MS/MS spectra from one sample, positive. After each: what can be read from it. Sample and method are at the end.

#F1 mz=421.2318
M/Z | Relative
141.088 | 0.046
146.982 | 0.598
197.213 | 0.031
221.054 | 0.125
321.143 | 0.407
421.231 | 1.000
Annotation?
Likely formula C18H39O7P ([M+Na]+, ion C18H39NaO7P+). Likely class: Organic phosphoric acids and derivatives. RT = 6.5 min.
Peak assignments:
  141.088 = C6H14NaO2+
  146.982 = C2H5NaO4P+
  221.054 = C6H15NaO5P+
  321.143 = C12H27NaO6P+
  421.231 = C18H39NaO7P+ precursor
Structure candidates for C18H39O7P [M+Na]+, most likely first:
  Tri(butoxyethyl)phosphate, CCCCOCCOP(=O)(OCCOCCCC)OCCOCCCC (0.17)
  other (0.83)

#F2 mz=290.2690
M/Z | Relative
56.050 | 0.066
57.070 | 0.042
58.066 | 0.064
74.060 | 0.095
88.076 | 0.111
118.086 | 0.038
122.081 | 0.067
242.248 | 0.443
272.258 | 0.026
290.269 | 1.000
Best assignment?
Likely formula C16H35NO3 ([M+H]+, ion C16H36NO3+). Likely class: Organonitrogen compounds. RT = 5.1 min.
Peak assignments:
  56.050 = C3H6N+
  57.070 = C4H9+
  58.066 = C3H8N+
  74.060 = C3H8NO+
  88.076 = C4H10NO+
  118.086 = C5H12NO2+
  122.081 = C4H12NO3+
  242.248 = C15H32NO+ (loss of CH4O2)
  272.258 = C16H34NO2+ (loss of H2O)
  290.269 = C16H36NO3+ precursor
Structure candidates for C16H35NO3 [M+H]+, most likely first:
  N,N-bis(2-hydroxyethyl)dodecan-1-amine oxide, CCCCCCCCCCCC[N+]([O-])(CCO)CCO (0.49)
  other (0.51)

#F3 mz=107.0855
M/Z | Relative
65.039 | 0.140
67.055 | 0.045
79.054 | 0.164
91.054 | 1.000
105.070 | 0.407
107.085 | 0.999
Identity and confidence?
The ion is C8H11+. RT = 5.6 min.
Peak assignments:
  65.039 = C5H5+ (loss of C3H6)
  67.055 = C5H7+ (loss of C3H4)
  79.054 = C6H7+ (loss of C2H4)
  91.054 = C7H7+ (loss of CH4)
  107.085 = C8H11+ precursor

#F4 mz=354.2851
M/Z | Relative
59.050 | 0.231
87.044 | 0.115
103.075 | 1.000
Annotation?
Likely formula C17H36O6 ([M+NH4]+, ion C17H40NO6+). Likely class: Organooxygen compounds. RT = 5.7 min.
Peak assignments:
  59.050 = C3H7O+
  87.044 = C4H7O2+
  103.075 = C5H11O2+
Structure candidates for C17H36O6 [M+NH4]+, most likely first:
  CCCCOCCOCCOCOCCOCCOCCCC (0.42)
  other (0.58)

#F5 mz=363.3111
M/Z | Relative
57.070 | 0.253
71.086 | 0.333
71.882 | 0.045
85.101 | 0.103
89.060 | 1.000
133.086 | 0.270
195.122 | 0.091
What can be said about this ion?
Formula C20H42O5, ion [M+H]+. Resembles 3,6,9,12-Tetraoxatetracosan-1-ol (CCCCCCCCCCCCOCCOCCOCCOCCO) but not peak for peak; possibly an isomer. Chain, branch and double-bond positions are not determined. RT = 7.1 min.
Peak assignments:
  57.070 = C4H9+
  71.086 = C5H11+
  85.101 = C6H13+
  195.122 = C8H19O5+

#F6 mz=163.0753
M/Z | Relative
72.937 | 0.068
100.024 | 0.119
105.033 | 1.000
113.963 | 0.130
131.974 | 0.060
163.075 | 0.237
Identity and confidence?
The ion is C10H11O2+. RT = 6.5 min.
Peak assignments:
  105.033 = C7H5O+ (loss of C3H6O)
  163.075 = C10H11O2+ precursor
Structure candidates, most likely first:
  Benzoylacetone, CC(=O)CC(=O)c1ccccc1 as [M+H]+ (0.30)
  Allyl benzoate, C=CCOC(=O)c1ccccc1 as [M+H]+ (0.06)
  2-hydroxypropyl benzoate, CC(O)COC(=O)c1ccccc1 as [M+H-H2O]+ (0.05)
  3-hydroxypropyl benzoate, O=C(OCCCO)c1ccccc1 as [M+H-H2O]+ (0.03)
  other (0.56)

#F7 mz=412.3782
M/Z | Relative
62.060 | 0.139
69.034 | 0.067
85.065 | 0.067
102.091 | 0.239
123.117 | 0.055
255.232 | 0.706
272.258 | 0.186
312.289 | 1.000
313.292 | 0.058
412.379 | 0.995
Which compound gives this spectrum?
Likely formula C25H49NO3 ([M+H]+, ion C25H50NO3+). Likely class: Fatty Acyls. RT = 6.4 min.
Peak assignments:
  62.060 = C2H8NO+
  69.034 = C4H5O+
  85.065 = C5H9O+
  102.091 = C5H12NO+
  123.117 = C9H15+
  255.232 = C16H31O2+
  272.258 = C16H34NO2+
  312.289 = C19H38NO2+
  412.379 = C25H50NO3+ precursor
Structure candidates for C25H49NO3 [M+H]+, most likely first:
  CCCCCCCCCCCCCC(=O)OCCN1C(C)(C)CC(O)CC1(C)C (in silico) (0.18)
  other (0.82)

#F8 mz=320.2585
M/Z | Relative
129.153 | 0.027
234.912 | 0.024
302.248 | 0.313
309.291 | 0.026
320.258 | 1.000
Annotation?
The ion is C20H34NO2+. RT = 4.8 min.
Peak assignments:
  302.248 = C20H32NO+ (loss of H2O)
  320.258 = C20H34NO2+ precursor
Structure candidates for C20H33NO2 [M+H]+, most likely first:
  CC(O)C1CCC2C3CCC4NC(=O)CCC4(C)C3CCC12C (0.10)
  other (0.90)

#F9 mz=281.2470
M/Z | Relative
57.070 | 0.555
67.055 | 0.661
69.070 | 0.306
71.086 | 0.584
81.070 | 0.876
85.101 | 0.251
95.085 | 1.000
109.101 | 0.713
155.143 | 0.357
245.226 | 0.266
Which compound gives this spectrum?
The ion is C18H33O2+. RT = 7.2 min.
Peak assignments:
  57.070 = C4H9+
  67.055 = C5H7+
  69.070 = C5H9+
  71.086 = C5H11+
  81.070 = C6H9+
  85.101 = C6H13+
  95.085 = C7H11+
  109.101 = C8H13+
  155.143 = C10H19O+
  245.226 = C18H29+ (loss of 2 H2O)

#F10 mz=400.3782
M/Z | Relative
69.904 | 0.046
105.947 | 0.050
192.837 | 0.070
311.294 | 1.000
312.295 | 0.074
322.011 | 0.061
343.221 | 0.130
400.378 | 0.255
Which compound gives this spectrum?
The ion is C24H50NO3+. RT = 7.7 min.
Peak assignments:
  311.294 = C20H39O2+ (loss of C4H11NO)
  400.378 = C24H50NO3+ precursor
Structure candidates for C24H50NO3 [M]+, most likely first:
  2-hydroxyethyl-dimethyl-(2-octadecanoyloxyethyl)azanium, CCCCCCCCCCCCCCCCCC(=O)OCC[N+](C)(C)CCO (0.46)
  other (0.54)

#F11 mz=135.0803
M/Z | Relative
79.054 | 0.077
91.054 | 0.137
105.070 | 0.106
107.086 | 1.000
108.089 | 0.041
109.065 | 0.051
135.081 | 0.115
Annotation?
The ion is C9H11O+. Likely class: Benzene and substituted derivatives. RT = 5.5 min.
Peak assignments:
  79.054 = C6H7+ (loss of C3H4O)
  91.054 = C7H7+ (loss of C2H4O)
  105.070 = C8H9+ (loss of CH2O)
  107.086 = C8H11+ (loss of CO)
  109.065 = C7H9O+ (loss of C2H2)
  135.081 = C9H11O+ precursor

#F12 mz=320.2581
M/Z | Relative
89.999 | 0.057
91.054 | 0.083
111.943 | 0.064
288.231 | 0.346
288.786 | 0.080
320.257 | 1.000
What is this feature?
The ion is C20H34NO2+. RT = 5.3 min.
Peak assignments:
  91.054 = C7H7+
  288.231 = C19H30NO+ (loss of CH4O)
  320.257 = C20H34NO2+ precursor
Structure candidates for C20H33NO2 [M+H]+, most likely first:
  COC1CC2C3CCC4N(C)C(=O)CCC4(C)C3CCC2(C)C1 (0.26)
  N-benzyl-12-methoxydodecanamide, COCCCCCCCCCCCC(=O)NCc1ccccc1 (0.08)
  methyl 4-(dodecylamino)benzoate, CCCCCCCCCCCCNc1ccc(C(=O)OC)cc1 (0.06)
  other (0.60)

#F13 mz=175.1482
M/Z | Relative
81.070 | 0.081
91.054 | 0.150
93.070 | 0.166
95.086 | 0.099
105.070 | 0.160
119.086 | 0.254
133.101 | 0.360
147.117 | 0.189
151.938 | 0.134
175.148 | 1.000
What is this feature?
The ion is C13H19+. RT = 4.7 min.
Peak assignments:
  81.070 = C6H9+ (loss of C7H10)
  91.054 = C7H7+ (loss of C6H12)
  93.070 = C7H9+ (loss of C6H10)
  95.086 = C7H11+ (loss of C6H8)
  105.070 = C8H9+ (loss of C5H10)
  119.086 = C9H11+ (loss of C4H8)
  133.101 = C10H13+ (loss of C3H6)
  147.117 = C11H15+ (loss of C2H4)
  175.148 = C13H19+ precursor

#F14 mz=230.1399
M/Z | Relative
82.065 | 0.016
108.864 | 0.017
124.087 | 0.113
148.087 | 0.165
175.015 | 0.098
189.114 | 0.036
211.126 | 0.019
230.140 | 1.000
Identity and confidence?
The ion is C12H16N5+. RT = 7.5 min.
Peak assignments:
  82.065 = C5H8N+
  124.087 = C6H10N3+
  148.087 = C8H10N3+ (loss of C4H6N2)
  189.114 = C10H13N4+ (loss of C2H3N)
  230.140 = C12H16N5+ precursor

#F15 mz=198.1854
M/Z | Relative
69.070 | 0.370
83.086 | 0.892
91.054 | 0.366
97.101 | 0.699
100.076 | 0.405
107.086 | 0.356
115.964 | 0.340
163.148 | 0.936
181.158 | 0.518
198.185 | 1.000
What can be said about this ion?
The ion is C12H24NO+. RT = 4.3 min.
Peak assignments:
  69.070 = C5H9+
  83.086 = C6H11+
  91.054 = C7H7+
  97.101 = C7H13+
  100.076 = C5H10NO+ (loss of C7H14)
  107.086 = C8H11+ (loss of C4H13NO)
  163.148 = C12H19+ (loss of H2O + NH3)
  181.158 = C12H21O+ (loss of NH3)
  198.185 = C12H24NO+ precursor

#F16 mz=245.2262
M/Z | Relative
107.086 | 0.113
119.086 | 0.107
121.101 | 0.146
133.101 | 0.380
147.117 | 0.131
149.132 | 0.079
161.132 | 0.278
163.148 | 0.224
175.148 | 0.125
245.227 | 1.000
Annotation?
The ion is C18H29+. RT = 7.1 min.
Peak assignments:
  107.086 = C8H11+
  119.086 = C9H11+
  121.101 = C9H13+
  133.101 = C10H13+
  147.117 = C11H15+ (loss of C7H14)
  149.132 = C11H17+ (loss of C7H12)
  161.132 = C12H17+ (loss of C6H12)
  163.148 = C12H19+ (loss of C6H10)
  175.148 = C13H19+ (loss of C5H10)
  245.227 = C18H29+ precursor

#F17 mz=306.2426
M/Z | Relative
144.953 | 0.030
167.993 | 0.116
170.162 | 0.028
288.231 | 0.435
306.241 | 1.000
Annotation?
The ion is C19H32NO2+. RT = 4.5 min.
Peak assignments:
  288.231 = C19H30NO+ (loss of H2O)
  306.241 = C19H32NO2+ precursor

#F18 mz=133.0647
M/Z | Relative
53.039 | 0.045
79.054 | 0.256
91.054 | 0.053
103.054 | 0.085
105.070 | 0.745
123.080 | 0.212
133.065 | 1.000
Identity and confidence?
The ion is C9H9O+. Likely class: Benzene and substituted derivatives. RT = 6.3 min.
Peak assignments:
  53.039 = C4H5+ (loss of C5H4O)
  79.054 = C6H7+ (loss of C3H2O)
  91.054 = C7H7+ (loss of C2H2O)
  103.054 = C8H7+ (loss of CH2O)
  105.070 = C8H9+ (loss of CO)
  133.065 = C9H9O+ precursor

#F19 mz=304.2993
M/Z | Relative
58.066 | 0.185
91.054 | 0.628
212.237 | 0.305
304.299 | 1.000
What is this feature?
Benzododecinium, CCCCCCCCCCCC[N+](C)(C)Cc1ccccc1 or a close isomer (C21H38N, [M]+). RT = 6.2 min.
Peak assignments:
  58.066 = C3H8N+
  91.054 = C7H7+
  212.237 = C14H30N+ (loss of C7H8)
  304.299 = C21H38N+ precursor
Structure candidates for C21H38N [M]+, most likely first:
  Benzododecinium, CCCCCCCCCCCC[N+](C)(C)Cc1ccccc1 (0.97)
  other (0.03)

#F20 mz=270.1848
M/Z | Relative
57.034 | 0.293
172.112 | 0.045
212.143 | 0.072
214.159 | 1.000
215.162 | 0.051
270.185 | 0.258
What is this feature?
Likely formula C18H23NO ([M+H]+, ion C18H24NO+). RT = 6.9 min.
Peak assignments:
  57.034 = C3H5O+
  172.112 = C12H14N+ (loss of C6H10O)
  212.143 = C15H18N+ (loss of C3H6O)
  214.159 = C15H20N+ (loss of C3H4O)
  270.185 = C18H24NO+ precursor

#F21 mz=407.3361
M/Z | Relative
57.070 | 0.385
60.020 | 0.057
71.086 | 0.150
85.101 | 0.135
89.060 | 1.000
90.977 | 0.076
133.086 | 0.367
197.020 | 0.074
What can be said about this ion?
Level 3: C22H46O6 | [M+H]+ | Laureth-5 or isomer | CCCCCCCCCCCCOCCOCCOCCOCCOCCO Branching and double-bond position are not determined by this spectrum. Class: Organooxygen compounds. RT = 7.1 min.
Peak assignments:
  57.070 = C4H9+
  71.086 = C5H11+
  85.101 = C6H13+

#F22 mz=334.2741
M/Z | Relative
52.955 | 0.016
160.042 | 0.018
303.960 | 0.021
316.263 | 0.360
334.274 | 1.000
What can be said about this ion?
The ion is C21H36NO2+. RT = 5.1 min.
Peak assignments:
  316.263 = C21H34NO+ (loss of H2O)
  334.274 = C21H36NO2+ precursor
Structure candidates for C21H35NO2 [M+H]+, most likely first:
  Preubetain H, CC(O)CCCCCCCC1CC(O)C(Cc2ccccc2)N1C (0.08)
  CC(O)C1CCC2C3CCC4N(C)C(=O)CCC4(C)C3CCC12C (0.04)
  Preubetain I, CCC(O)CCCCCCC1CC(O)C(Cc2ccccc2)N1C (0.04)
  other (0.84)

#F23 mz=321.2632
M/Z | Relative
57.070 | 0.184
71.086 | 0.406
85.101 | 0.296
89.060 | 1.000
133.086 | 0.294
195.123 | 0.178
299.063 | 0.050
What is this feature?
Likely formula C17H36O5 ([M+H]+, ion C17H37O5+). Likely class: Organooxygen compounds. RT = 5.9 min.
Peak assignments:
  57.070 = C4H9+
  71.086 = C5H11+
  85.101 = C6H13+
  195.123 = C8H19O5+
Structure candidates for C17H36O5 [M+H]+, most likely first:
  2-[2-[2-(2-nonoxyethoxy)ethoxy]ethoxy]ethanol, CCCCCCCCCOCCOCCOCCOCCO (0.30)
  2-[2-[2-[2-(7-methyloctoxy)ethoxy]ethoxy]ethoxy]ethanol, CC(C)CCCCCCOCCOCCOCCOCCO (0.04)
  other (0.66)

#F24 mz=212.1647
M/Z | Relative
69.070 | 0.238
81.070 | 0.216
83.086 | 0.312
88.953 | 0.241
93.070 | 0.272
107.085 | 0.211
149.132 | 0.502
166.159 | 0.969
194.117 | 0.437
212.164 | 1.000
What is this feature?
The ion is C12H22NO2+. RT = 3.9 min.
Peak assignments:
  69.070 = C5H9+
  81.070 = C6H9+
  83.086 = C6H11+
  93.070 = C7H9+
  107.085 = C8H11+
  149.132 = C11H17+ (loss of CH5NO2)
  166.159 = C11H20N+ (loss of CH2O2)
  212.164 = C12H22NO2+ precursor

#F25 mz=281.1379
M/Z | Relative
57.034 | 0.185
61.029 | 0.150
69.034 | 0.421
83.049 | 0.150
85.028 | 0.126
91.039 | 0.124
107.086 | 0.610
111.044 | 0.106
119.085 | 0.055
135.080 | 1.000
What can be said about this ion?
The ion is C15H21O5+. RT = 5.5 min.
Peak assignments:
  57.034 = C3H5O+
  61.029 = C2H5O2+
  69.034 = C4H5O+
  83.049 = C5H7O+
  85.028 = C4H5O2+
  91.039 = C3H7O3+
  107.086 = C8H11+
  111.044 = C6H7O2+
  119.085 = C9H11+
  135.080 = C9H11O+
Structure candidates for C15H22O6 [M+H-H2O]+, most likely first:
  Cc1ccc(C2OC(CO)C(O)C(C(O)CO)O2)cc1C (0.27)
  Cc1ccc(C2OCC(O)C(C(O)C(O)CO)O2)cc1C (0.09)
  Cc1ccc(C2OCC(O)C(C(O)C(O)CO)O2)c(C)c1 (0.07)
  other (0.57)

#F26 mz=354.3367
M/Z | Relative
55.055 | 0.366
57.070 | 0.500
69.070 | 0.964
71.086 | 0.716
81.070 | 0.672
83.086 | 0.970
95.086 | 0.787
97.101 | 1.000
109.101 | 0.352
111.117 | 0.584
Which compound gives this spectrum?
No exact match. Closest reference: FA 22:1 amide ([M+H]+ 338.3417), shifted by +15.9949 (+O). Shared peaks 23, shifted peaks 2. Formula C22H43NO2, [M+H]+. Treat the relationship as a lead only. RT = 6.6 min.
Peak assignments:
  55.055 = C4H7+
  57.070 = C4H9+
  69.070 = C5H9+
  71.086 = C5H11+
  81.070 = C6H9+
  83.086 = C6H11+
  95.086 = C7H11+
  97.101 = C7H13+
  109.101 = C8H13+
  111.117 = C8H15+

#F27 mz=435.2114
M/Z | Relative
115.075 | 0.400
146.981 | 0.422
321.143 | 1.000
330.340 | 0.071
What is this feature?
Likely formula C18H37O8P ([M+Na]+, ion C18H37NaO8P+). Likely class: Organic phosphoric acids and derivatives. RT = 6.2 min.
Peak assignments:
  115.075 = C6H11O2+
  146.981 = C2H5NaO4P+
  321.143 = C12H27NaO6P+
Structure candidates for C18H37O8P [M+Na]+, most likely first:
  bis(2-butoxyethyl) 2-(4-oxobutoxy)ethyl phosphate, CCCCOCCOP(=O)(OCCOCCCC)OCCOCCCC=O (0.11)
  CCCCOCCOP(=O)(OCCOCCCC)OCCOC(=O)CCC (in silico) (0.08)
  CCCCOCCOP(=O)(OCCOCCCC)OCCOC(=O)C(C)C (in silico) (0.03)
  other (0.78)

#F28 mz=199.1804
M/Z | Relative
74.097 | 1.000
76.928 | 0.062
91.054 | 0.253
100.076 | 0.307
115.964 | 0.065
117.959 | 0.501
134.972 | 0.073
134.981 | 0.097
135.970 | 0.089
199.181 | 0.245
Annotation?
Likely formula C11H22N2O ([M+H]+, ion C11H23N2O+). Likely class: Organic carbonic acids and derivatives. RT = 6.1 min.
Peak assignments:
  74.097 = C4H12N+
  91.054 = C7H7+
  100.076 = C5H10NO+ (loss of C6H13N)
  199.181 = C11H23N2O+ precursor
Structure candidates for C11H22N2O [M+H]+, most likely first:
  3-cyclohexyl-1,1-diethylurea, CCN(CC)C(=O)NC1CCCCC1 (0.38)
  other (0.62)

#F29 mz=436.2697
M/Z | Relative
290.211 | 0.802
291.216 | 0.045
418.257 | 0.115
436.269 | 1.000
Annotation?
Likely formula C24H37NO6 ([M+H]+, ion C24H38NO6+). RT = 4.0 min.
Peak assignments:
  290.211 = C18H28NO2+
  418.257 = C24H36NO5+ (loss of H2O)
  436.269 = C24H38NO6+ precursor

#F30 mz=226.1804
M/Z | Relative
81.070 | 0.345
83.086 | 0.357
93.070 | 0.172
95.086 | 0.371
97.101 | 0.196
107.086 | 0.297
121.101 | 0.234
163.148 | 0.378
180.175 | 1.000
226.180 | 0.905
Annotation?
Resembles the [M+H-H2O]+ spectrum of FA 13:1;O2 (m/z 227.1642); the precursor differs by +HN -O. 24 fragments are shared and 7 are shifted. Ion formula C13H24NO2+. Most simply O replaced by NH (such as acid to amide), position undetermined. The scaffold is a hypothesis. RT = 4.3 min.
Peak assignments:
  81.070 = C6H9+
  83.086 = C6H11+
  93.070 = C7H9+
  95.086 = C7H11+
  97.101 = C7H13+
  107.086 = C8H11+
  121.101 = C9H13+
  163.148 = C12H19+ (loss of CH5NO2)
  180.175 = C12H22N+ (loss of CH2O2)
  226.180 = C13H24NO2+ precursor

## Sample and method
MS platform: Q Exactive
Run type: blank
Method: C18 positive mode Q Exactive
Dataset: ONR Primary - Human-Plasma
